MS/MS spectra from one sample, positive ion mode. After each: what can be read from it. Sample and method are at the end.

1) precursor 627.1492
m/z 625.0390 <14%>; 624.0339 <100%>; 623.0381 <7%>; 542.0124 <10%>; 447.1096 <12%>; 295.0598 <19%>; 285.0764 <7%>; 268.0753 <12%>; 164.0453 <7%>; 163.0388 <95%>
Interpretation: Not annotated. tR 359 s.

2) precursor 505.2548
m/z 505.2488 <12%>; 312.2615 <8%>; 311.2607 <34%>; 195.0035 <100%> = C3H9NaO6P+; 176.9931 <14%> = C3H7NaO5P+; 97.1001 <5%>
Interpretation: Likely formula C22H43O9P ([M+Na]+, ion C22H43NaO9P+). tR 415 s.

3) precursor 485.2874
m/z 314.2756 <30%>; 313.2742 <100%> = C19H37O3+; 311.2604 <14%>; 258.2507 <3%>; 257.2448 <5%>; 239.2345 <4%>; 173.0228 <3%>; 155.0100 <6%> = C3H8O5P+; 148.9970 <3%>; 85.1024 <3%>
Interpretation: [M+H]+ of LPG 16:0, C22H45O9P; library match, given at the level the spectrum supports. tR 423 s.

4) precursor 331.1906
m/z 286.1889 <14%>; 285.1846 <65%> = C19H25O2+ loss of CH2O2; 267.1755 <33%> = C19H23O+ loss of CH2O2 + H2O; 243.1395 <24%> = C16H19O2+ loss of C4H8O2; 229.1226 <24%> = C15H17O2+; 225.1284 <29%> = C16H17O+; 215.1069 <100%> = C14H15O2+; 197.0966 <16%> = C14H13O+; 191.1077 <26%> = C12H15O2+; 173.0592 <22%> = C11H9O2+
Interpretation: carnosol, C20H26O4, [M+H]+, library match (level 2). SMILES C1C2OC(=O)C3(CCCC(C)(C)C13)c1c2cc(C(C)C)c(O)c1O. tR 399 s.

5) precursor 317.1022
m/z 317.1007 <6%> = C17H17O6+ precursor; 197.0424 <64%>; 182.0219 <9%>; 163.0346 <6%>; 154.0274 <5%>; 150.0636 <10%>; 149.0595 <100%> = C9H9O2+; 147.0456 <5%>; 136.0160 <9%>; 105.0341 <38%> = C7H5O+
Interpretation: Likely formula C17H16O6 ([M+H]+, ion C17H17O6+). tR 321 s.

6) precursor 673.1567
m/z 494.1191 <6%>; 493.1147 <19%> = C26H21O10+; 313.0706 <12%> = C17H13O6+; 285.0749 <9%>; 269.0793 <6%>; 267.0664 <6%> = C16H11O4+; 164.0432 <15%>; 163.0395 <100%> = C9H7O3+; 145.0288 <8%> = C9H5O2+; 135.0441 <6%> = C8H7O2+
Interpretation: Likely formula C35H28O14 ([M+H]+, ion C35H29O14+). tR 311 s.
Possible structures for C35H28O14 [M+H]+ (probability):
- O=C(C=Cc1ccc(O)c(O)c1)OC(Cc1ccc(O)c2c1C(C(=O)OC=Cc1ccc(O)c(O)c1)C(c1ccc(O)c(O)c1)O2)C(=O)O (in silico), p=11%
- not listed, p=89%

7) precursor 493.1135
m/z 341.0667 <17%> = C18H13O7+; 324.0573 <29%>; 323.0551 <100%> = C18H11O6+; 297.0747 <22%>; 295.0604 <22%> = C17H11O5+; 163.0391 <48%> = C9H7O3+; 162.0305 <13%>; 161.0603 <14%> = C10H9O2+; 161.0245 <22%> = C9H5O3+; 133.0280 <11%> = C8H5O2+
Interpretation: Likely formula C26H20O10 ([M+H]+, ion C26H21O10+). tR 322 s.
Possible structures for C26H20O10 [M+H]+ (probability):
- O=C(C=Cc1ccc2c(c1)OC(C(=O)O)C(c1ccc(O)c(O)c1)O2)OC=Cc1ccc(O)c(O)c1, p=18%
- O=C(C=Cc1ccc2c(c1)OC(c1ccc(O)c(O)c1)C(C(=O)O)O2)OC=Cc1ccc(O)c(O)c1, p=13%
- O=C(O)C=Cc1ccc2c(c1)OC(c1cc(O)c(O)cc1C=CC(=O)O)C(c1ccc(O)c(O)c1)O2, p=3%
- O=C(C=Cc1ccc(OC(=Cc2ccc(O)c(O)c2)C(=O)O)c(O)c1)OC=Cc1ccc(O)c(O)c1 (in silico), p=3%
- not listed, p=63%

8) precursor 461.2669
m/z 336.2634 <21%>; 335.2592 <100%> = C21H35O3+; 155.0103 <8%> = C3H8O5P+; 135.1174 <7%> = C10H15+; 127.0161 <12%> = C2H8O4P+; 121.1019 <7%> = C9H13+; 109.1016 <9%> = C8H13+; 98.9846 <7%> = H4O4P+; 95.0864 <11%> = C7H11+; 93.0697 <7%> = C7H9+
Interpretation: Likely formula C23H41O7P ([M+H]+, ion C23H42O7P+). tR 426 s.
Possible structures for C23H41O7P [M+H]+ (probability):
- CCC=CCC=CCC=CCCCCCCCC(=O)OCC(O)COP(=O)(O)OCC, p=44%
- CCC=CCC=CCC=CCCCCCCCC(=O)OC(CO)COP(=O)(O)OCC (in silico), p=4%
- not listed, p=52%

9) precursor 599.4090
m/z 599.4106 <100%> = C40H55O4+ precursor; 508.3523 <24%>; 507.3462 <97%> = C33H47O4+ loss of C7H8; 233.1528 <42%>; 221.1519 <54%>; 197.1333 <19%> = C15H17+; 165.0894 <25%>; 157.1020 <22%> = C12H13+; 145.1023 <20%> = C11H13+; 121.1015 <26%> = C9H13+
Interpretation: Composition C40H55O4+; not identified further. tR 409 s.

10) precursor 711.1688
m/z 437.0768 <2%>; 385.0901 <1%>; 369.0855 <3%>; 368.0835 <22%>; 367.0790 <100%> = C18H16NaO7+; 366.1392 <1%>; 365.1369 <4%> = C20H22NaO5+; 352.0549 <5%>; 346.0997 <2%>; 345.0974 <10%> = C18H17O7+
Interpretation: Composition C36H32NaO14+; not identified further. tR 348 s.

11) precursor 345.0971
m/z 345.0970 <100%> = C18H17O7+ precursor; 331.0768 <11%>; 330.0737 <72%> = C17H14O7+•; 329.0662 <8%> = C17H13O7+ loss of CH4; 315.0508 <9%> = C16H11O7+ loss of C2H6; 313.0659 <14%>; 312.0630 <80%> = C17H12O6+•; 285.0718 <15%>; 284.0682 <93%> = C16H12O5+•; 269.0444 <9%> = C15H9O5+ loss of C3H8O2
Interpretation: Likely formula C18H16O7 ([M+H]+, ion C18H17O7+). tR 332 s.
Possible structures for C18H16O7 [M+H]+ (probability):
- Cirsilineol, COc1cc(-c2cc(=O)c3c(O)c(OC)c(OC)cc3o2)ccc1O, p=50%
- Eupatorin, COc1ccc(-c2cc(=O)c3c(O)c(OC)c(OC)cc3o2)cc1O, p=31%
- not listed, p=19%

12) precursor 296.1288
m/z 256.0920 <13%>; 255.0886 <100%> = C15H13NO3+•; 254.0790 <5%>; 227.0933 <23%>; 226.0871 <48%> = C14H12NO2+ loss of C4H6O; 214.0517 <5%>; 210.0912 <7%> = C14H12NO+ loss of C4H6O2; 199.0995 <8%>; 186.0563 <5%> = C11H8NO2+; 173.0855 <6%>
Interpretation: Likely formula C18H17NO3 ([M+H]+, ion C18H18NO3+). tR 340 s.

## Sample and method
Source given for the study: food metagenome
Instrument: maXis
This injection: method: C18 RP-UHPLC, positive mode, Bruker maXis Impact; material: african blue basil; food type: Basil_raw; setting: food; extract: ethanol
Dataset: GFOP - Food subset - Ion Identity Networking
